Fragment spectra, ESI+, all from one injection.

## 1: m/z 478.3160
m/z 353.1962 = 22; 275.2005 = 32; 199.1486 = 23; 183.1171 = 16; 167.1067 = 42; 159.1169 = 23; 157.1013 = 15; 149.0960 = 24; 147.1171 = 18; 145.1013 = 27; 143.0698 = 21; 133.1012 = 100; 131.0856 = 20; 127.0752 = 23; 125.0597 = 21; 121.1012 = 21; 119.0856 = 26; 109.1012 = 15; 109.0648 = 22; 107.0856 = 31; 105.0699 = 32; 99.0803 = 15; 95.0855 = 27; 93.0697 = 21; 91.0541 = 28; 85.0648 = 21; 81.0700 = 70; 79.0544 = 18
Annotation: Ion C27H44NO6+, likely [M+NH4]+ of C27H40O6; structure open. Eluted at 629 s.

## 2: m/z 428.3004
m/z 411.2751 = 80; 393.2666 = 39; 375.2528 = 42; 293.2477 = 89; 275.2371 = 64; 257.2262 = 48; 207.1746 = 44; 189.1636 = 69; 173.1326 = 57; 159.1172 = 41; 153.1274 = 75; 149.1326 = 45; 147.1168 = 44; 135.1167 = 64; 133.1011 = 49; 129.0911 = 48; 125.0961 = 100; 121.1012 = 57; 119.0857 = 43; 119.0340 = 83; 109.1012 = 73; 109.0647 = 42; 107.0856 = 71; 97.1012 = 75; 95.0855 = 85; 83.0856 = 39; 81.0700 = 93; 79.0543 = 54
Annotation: Ion C23H42NO6+, likely [M+NH4]+ of C23H38O6; structure open. Eluted at 630 s.

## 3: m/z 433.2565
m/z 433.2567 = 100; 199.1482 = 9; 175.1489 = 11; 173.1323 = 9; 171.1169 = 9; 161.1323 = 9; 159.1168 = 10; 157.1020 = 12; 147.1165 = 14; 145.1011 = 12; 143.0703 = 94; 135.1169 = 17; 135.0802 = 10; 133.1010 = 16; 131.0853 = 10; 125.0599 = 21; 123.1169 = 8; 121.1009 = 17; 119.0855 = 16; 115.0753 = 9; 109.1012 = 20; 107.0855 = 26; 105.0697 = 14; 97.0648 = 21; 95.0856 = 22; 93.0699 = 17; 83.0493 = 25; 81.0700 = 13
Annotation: Ion C23H38NaO6+, likely [M+Na]+ of C23H38O6; structure open. This ion alone may not settle the call. Eluted at 631 s.

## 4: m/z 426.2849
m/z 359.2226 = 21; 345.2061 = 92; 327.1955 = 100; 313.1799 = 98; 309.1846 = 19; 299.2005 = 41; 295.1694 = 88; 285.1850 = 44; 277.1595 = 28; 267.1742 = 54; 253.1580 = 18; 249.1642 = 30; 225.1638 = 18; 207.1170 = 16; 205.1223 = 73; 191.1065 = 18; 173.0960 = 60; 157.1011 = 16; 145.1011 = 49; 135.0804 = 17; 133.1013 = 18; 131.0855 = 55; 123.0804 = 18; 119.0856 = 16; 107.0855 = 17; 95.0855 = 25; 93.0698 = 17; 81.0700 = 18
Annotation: Ion C23H40NO6+, likely [M+NH4]+ of C23H36O6; structure open. Eluted at 634 s.

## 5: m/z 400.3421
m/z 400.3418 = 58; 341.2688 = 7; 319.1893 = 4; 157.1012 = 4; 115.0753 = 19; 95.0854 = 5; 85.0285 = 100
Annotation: Level 3: CAR 16:0 | C23H45NO4 | [M+H]+. Eluted at 635 s.

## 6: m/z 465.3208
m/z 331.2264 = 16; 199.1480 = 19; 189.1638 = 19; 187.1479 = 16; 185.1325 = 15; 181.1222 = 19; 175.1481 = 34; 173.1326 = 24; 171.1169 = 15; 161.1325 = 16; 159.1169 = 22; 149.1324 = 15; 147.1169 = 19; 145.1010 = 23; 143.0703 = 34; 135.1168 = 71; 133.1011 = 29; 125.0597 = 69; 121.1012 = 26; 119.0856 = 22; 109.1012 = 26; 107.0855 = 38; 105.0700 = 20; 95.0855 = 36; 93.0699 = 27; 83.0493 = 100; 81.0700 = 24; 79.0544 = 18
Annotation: Ion formula C27H45O6+; adduct and structure open. Eluted at 637 s.

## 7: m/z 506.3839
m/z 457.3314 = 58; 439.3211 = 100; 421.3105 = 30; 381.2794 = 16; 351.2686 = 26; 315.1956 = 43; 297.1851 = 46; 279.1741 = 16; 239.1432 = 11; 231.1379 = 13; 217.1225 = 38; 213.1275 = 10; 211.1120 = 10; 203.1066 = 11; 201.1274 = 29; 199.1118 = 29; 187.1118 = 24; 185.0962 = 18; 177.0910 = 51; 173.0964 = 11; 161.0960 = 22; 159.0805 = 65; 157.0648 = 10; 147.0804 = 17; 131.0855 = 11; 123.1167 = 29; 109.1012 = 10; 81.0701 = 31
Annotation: Ion C30H52NO5+, likely [M+NH4]+ of C30H48O5; structure open. Eluted at 639 s.

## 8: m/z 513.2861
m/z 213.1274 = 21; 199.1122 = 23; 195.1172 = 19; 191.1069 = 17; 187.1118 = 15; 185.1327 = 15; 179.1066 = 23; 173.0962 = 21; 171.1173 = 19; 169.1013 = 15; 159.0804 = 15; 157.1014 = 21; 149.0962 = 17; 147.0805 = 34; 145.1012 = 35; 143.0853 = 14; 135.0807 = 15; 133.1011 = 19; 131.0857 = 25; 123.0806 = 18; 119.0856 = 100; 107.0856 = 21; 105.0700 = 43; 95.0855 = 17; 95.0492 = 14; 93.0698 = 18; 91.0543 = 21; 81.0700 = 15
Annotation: Ion formula C30H41O7+; adduct and structure open. Eluted at 640 s.

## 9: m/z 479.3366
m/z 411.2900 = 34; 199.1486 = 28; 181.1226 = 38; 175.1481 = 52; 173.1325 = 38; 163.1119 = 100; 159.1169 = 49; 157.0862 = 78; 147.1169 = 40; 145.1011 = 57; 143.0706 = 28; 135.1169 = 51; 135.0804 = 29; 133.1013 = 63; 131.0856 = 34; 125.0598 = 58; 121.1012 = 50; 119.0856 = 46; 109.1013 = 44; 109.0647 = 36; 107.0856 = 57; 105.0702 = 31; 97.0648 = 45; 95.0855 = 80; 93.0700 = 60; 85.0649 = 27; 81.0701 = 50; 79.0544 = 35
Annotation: Ion formula C28H47O6+; adduct and structure open. Eluted at 643 s.

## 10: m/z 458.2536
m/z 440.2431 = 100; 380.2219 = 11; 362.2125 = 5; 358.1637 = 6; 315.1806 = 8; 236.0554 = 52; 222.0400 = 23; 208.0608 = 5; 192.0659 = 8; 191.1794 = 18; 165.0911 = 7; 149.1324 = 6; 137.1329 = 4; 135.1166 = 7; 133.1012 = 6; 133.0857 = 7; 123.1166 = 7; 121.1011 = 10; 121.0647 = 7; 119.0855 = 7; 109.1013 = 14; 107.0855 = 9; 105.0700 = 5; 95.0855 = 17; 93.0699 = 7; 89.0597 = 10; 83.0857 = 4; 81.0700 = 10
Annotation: Ion formula C26H36NO6+; adduct and structure open. Eluted at 648 s.

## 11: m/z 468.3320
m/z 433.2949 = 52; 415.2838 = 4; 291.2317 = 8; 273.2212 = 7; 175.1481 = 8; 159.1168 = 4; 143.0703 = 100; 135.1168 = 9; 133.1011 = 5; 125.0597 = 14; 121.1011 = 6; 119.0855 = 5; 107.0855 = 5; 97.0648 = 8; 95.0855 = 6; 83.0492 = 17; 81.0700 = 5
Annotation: Ion formula C26H46NO6+; adduct and structure open. Eluted at 648 s.

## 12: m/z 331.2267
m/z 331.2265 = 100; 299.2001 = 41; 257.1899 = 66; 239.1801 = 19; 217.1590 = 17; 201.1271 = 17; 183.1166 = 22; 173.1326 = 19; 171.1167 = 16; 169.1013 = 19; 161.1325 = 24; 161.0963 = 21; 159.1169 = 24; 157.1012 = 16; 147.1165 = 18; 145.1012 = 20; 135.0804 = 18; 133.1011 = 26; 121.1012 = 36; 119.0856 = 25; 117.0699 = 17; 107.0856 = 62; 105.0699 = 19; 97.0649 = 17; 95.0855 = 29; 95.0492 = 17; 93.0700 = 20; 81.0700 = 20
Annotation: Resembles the [M+H-H2O]+ spectrum of FA 20:4;O (m/z 303.2319); the precursor differs by +CO. That gives C21H31O3+. The scaffold is a hypothesis. Eluted at 655 s.

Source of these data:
Source given for the study: environmental samples
Mass spectrometer: Q Exactive
Sample: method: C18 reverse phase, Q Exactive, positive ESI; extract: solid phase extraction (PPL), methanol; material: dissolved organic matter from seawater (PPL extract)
Title: Lab ETNP 2017 and 2018
